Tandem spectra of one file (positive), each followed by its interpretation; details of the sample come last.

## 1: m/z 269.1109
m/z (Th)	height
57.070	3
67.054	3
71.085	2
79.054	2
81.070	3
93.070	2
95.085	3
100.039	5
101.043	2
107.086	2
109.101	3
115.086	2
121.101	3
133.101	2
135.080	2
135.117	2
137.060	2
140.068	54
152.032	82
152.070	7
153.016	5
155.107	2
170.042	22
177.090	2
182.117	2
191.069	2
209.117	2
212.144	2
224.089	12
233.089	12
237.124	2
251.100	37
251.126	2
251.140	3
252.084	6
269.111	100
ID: C10H18N2NaO5+; most likely C10H18N2O5 as [M+Na]+. No structure assigned. Class: Carboxylic acids and derivatives. Confidence 0.95. It comes off at 1.6 min.
Ranked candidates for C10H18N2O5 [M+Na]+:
gamma-glutamylvaline, CC(C)C(NC(=O)CCC(N)C(=O)O)C(=O)O (0.09)
CC(C)C(N)C(=O)OC(=O)CCC(N)C(=O)O (0.07)
something else (0.84)
Fragment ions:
100.039: C4H6NO2+
140.068: C5H11NNaO2+
152.032: C5H7NNaO3+
152.070: C8H10NO2+
153.016: C5H6NaO4+
170.042: C5H9NNaO4+ loss of C5H9NO
224.089: C9H15NNaO4+ loss of CH3NO
251.100: C10H16N2NaO4+ loss of H2O
252.084: C10H15NNaO5+ loss of NH3
269.111: C10H18N2NaO5+ (precursor)

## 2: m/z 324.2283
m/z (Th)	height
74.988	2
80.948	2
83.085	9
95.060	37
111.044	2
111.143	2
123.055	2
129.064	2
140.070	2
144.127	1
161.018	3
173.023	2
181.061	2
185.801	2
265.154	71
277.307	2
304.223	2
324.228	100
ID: Level 4: C17H30N3O3+. It comes off at 1.7 min.
Fragment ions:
83.085: C6H11+
95.060: C5H7N2+
265.154: C14H21N2O3+ loss of C3H9N
324.228: C17H30N3O3+ (precursor)

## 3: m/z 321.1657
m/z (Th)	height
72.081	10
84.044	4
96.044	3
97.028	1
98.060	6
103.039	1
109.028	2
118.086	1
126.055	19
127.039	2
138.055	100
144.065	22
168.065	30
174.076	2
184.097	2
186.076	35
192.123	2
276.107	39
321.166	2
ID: The ion is C13H25N2O7+. Class: Organooxygen compounds. Confidence 1.00. It comes off at 1.7 min.
Fragment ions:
72.081: C4H10N+
84.044: C4H6NO+
98.060: C5H8NO+
126.055: C6H8NO2+
138.055: C7H8NO2+
144.065: C6H10NO3+
168.065: C8H10NO3+
186.076: C8H12NO4+
276.107: C11H18NO7+ loss of C2H7N
321.166: C13H25N2O7+ (precursor)

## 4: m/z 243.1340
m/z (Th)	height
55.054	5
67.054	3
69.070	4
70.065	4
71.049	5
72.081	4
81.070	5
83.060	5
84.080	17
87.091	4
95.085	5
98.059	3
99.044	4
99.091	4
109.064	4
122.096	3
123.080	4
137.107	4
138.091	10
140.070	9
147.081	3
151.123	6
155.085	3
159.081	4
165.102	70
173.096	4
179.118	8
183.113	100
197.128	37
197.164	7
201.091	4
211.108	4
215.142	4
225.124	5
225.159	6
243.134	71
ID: The ion is C11H19N2O4+. Confidence 0.99. It comes off at 1.7 min.
Fragment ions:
55.054: C4H7+
70.065: C4H8N+
71.049: C4H7O+
81.070: C6H9+
83.060: C4H7N2+
84.080: C5H10N+
95.085: C7H11+
99.044: C5H7O2+
99.091: C5H11N2+
123.080: C8H11O+
138.091: C8H12NO+
140.070: C7H10NO2+
151.123: C9H15N2+ loss of C2H4O4
165.102: C9H13N2O+ loss of C2H6O3
179.118: C10H15N2O+ loss of CH2O2 + H2O
183.113: C9H15N2O2+ loss of C2H4O2
197.128: C10H17N2O2+ loss of CH2O2
243.134: C11H19N2O4+ (precursor)

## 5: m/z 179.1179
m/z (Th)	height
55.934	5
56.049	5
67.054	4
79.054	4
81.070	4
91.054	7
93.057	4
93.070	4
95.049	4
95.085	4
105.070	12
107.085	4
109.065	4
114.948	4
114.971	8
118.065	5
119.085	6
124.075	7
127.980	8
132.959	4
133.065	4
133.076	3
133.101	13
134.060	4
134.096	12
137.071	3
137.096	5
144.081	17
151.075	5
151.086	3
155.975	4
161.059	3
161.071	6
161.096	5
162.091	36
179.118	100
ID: The ion is C10H15N2O+. Confidence 0.99. It comes off at 1.7 min.
Fragment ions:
56.049: C3H6N+
67.054: C5H7+
79.054: C6H7+
81.070: C6H9+ loss of C4H6N2O
91.054: C7H7+ loss of C3H8N2O
93.057: C6H7N+•
93.070: C7H9+ loss of C3H6N2O
95.049: C6H7O+ loss of C4H8N2
95.085: C7H11+ loss of C3H4N2O
105.070: C8H9+ loss of C2H6N2O
107.085: C8H11+ loss of C2H4N2O
109.065: C7H9O+ loss of C3H6N2
118.065: C8H8N+ loss of C2H7NO
119.085: C9H11+ loss of CH4N2O
124.075: C7H10NO+ loss of C3H5N
133.065: C9H9O+ loss of CH6N2
133.076: C8H9N2+ loss of C2H6O
134.060: C8H8NO+ loss of C2H7N
134.096: C9H12N+ loss of CH3NO
137.071: C7H9N2O+ loss of C3H6
137.096: C9H13O+ loss of CH2N2
144.081: C10H10N+ loss of H2O + NH3
151.086: C8H11N2O+ loss of C2H4
162.091: C10H12NO+ loss of NH3
179.118: C10H15N2O+ (precursor)

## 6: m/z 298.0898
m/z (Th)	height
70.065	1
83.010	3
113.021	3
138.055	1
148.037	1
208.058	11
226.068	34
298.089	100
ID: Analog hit: N-Acetylmuramic Acid | CC(=O)NC1C(O)OC(CO)C(O)C1OC(C)C(=O)O | [M+Na]+ | delta -18.0106 | -H2O. (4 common, 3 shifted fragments) That gives C11H17NNaO7+. The formula is firmer than the structure. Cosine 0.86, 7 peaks. It comes off at 1.7 min.
Fragment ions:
70.065: C4H8N+
83.010: C2H4NaO2+
113.021: C3H6NaO3+
138.055: C7H8NO2+
148.037: C6H7NNaO2+
208.058: C8H11NNaO4+ loss of C3H6O3
226.068: C8H13NNaO5+ loss of C3H4O2
298.089: C11H17NNaO7+ (precursor)

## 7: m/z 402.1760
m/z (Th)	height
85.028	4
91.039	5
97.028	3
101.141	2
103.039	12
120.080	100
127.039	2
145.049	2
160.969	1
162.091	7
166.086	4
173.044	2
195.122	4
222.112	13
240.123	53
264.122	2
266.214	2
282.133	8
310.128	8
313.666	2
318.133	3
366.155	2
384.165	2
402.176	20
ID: The ion is C18H28NO9+. Confidence 1.00. It comes off at 1.7 min.
Fragment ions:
91.039: C3H7O3+
103.039: C4H7O3+
120.080: C8H10N+
162.091: C10H12NO+
166.086: C9H12NO2+
195.122: C8H19O5+
222.112: C12H16NO3+
240.123: C12H18NO4+
282.133: C14H20NO5+
310.128: C15H20NO6+ loss of C3H8O3
402.176: C18H28NO9+ (precursor)

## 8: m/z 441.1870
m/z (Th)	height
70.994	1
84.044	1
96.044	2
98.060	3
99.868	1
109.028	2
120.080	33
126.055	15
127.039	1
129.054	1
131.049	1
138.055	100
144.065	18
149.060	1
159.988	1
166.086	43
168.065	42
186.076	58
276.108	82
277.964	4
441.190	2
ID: C20H29N2O9+; most likely C20H28N2O9 as [M+H]+. No structure assigned. Confidence 1.00. It comes off at 1.8 min.
Fragment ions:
120.080: C8H10N+
126.055: C6H8NO2+
138.055: C7H8NO2+
144.065: C6H10NO3+
166.086: C9H12NO2+
168.065: C8H10NO3+
186.076: C8H12NO4+
276.108: C11H18NO7+
441.190: C20H29N2O9+ (precursor)

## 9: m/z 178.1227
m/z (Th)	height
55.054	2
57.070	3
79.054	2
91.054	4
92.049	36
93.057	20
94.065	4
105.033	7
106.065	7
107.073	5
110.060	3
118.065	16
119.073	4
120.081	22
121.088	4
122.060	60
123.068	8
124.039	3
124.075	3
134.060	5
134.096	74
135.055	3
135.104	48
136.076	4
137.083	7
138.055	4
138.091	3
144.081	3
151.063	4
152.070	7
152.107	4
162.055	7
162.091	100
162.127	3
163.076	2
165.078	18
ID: The ion is C11H16NO+. Confidence 0.98. It comes off at 1.6 min.
Fragment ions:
92.049: C6H6N+ loss of C5H10O
93.057: C6H7N+•
94.065: C6H8N+ loss of C5H8O
105.033: C7H5O+ loss of C4H11N
106.065: C7H8N+ loss of C4H8O
118.065: C8H8N+ loss of C3H8O
120.081: C8H10N+ loss of C3H6O
122.060: C7H8NO+ loss of C4H8
134.060: C8H8NO+ loss of C3H8
134.096: C9H12N+ loss of C2H4O
135.104: C9H13N+•
162.091: C10H12NO+ loss of CH4

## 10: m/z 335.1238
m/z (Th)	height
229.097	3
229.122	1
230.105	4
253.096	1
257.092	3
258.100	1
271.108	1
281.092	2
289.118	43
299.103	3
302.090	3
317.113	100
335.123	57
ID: C16H19N2O6+; most likely C16H18N2O6 as [M+H]+. No structure assigned. Confidence 0.96. It comes off at 1.8 min.
Fragment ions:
289.118: C15H17N2O4+ loss of CH2O2
317.113: C16H17N2O5+ loss of H2O
335.123: C16H19N2O6+ (precursor)

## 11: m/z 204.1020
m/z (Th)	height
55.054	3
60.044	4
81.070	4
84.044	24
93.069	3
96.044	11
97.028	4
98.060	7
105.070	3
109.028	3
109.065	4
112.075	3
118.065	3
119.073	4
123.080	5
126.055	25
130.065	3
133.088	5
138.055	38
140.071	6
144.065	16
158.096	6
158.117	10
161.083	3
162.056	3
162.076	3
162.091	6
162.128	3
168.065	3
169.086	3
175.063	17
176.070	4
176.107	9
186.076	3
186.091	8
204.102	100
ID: The ion is C12H14NO2+. Confidence 0.97. It comes off at 1.6 min.
Fragment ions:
55.054: C4H7+
60.044: C2H6NO+
81.070: C6H9+
84.044: C4H6NO+
93.069: C7H9+
96.044: C5H6NO+
97.028: C5H5O2+
98.060: C5H8NO+
105.070: C8H9+ loss of C4H5NO2
109.028: C6H5O2+ loss of C6H9N
109.065: C7H9O+ loss of C5H5NO
112.075: C6H10NO+ loss of C6H4O
118.065: C8H8N+ loss of C4H6O2
123.080: C8H11O+ loss of C4H3NO
126.055: C6H8NO2+ loss of C6H6
130.065: C9H8N+ loss of C3H6O2
138.055: C7H8NO2+ loss of C5H6
140.071: C7H10NO2+ loss of C5H4
158.096: C11H12N+ loss of CH2O2
162.091: C10H12NO+ loss of C2H2O
175.063: C10H9NO2+•
176.070: C10H10NO2+ loss of C2H4
176.107: C11H14NO+ loss of CO
186.091: C12H12NO+ loss of H2O
204.102: C12H14NO2+ (precursor)

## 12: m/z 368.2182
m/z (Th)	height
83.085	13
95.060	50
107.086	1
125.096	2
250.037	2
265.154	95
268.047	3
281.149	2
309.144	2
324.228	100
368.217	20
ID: Ion C18H30N3O5+; neutral C18H29N3O5, RDBE 6; structure open. It comes off at 1.6 min.
Fragment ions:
83.085: C6H11+
95.060: C5H7N2+
265.154: C14H21N2O3+
324.228: C17H30N3O3+ loss of CO2
368.217: C18H30N3O5+ (precursor)

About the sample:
Mass spectrometer: Orbitrap Fusion Lumos
Run details: material: algal extract; method: positive mode, MS2, Orbitrap Fusion Lumos
Dataset: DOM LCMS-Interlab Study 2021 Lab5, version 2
